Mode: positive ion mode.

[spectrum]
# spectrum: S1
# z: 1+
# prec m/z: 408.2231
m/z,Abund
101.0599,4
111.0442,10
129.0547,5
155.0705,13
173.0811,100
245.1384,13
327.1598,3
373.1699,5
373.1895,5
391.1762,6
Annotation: Likely formula C18H30O9 ([M+NH4]+, ion C18H34NO9+). (p = 0.98). Eluted at 395 s.
Peaks:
- 245.1384 C12H21O5+
- 173.0811 C8H13O4+
- 155.0705 C8H11O3+
- 129.0547 C6H9O3+
- 111.0442 C6H7O2+

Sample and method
Source given for the study: environmental samples
Instrument: Q Exactive
Preparation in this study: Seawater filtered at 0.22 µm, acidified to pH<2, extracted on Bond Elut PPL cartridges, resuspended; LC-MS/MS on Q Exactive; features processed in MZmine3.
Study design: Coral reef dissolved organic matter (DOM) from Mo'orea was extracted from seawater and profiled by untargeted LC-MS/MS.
Setting: coral reef, Mo'orea
Material: seawater DOM (PPL extract)
Method: Q Exactive LC-MS/MS, PPL extract
Title: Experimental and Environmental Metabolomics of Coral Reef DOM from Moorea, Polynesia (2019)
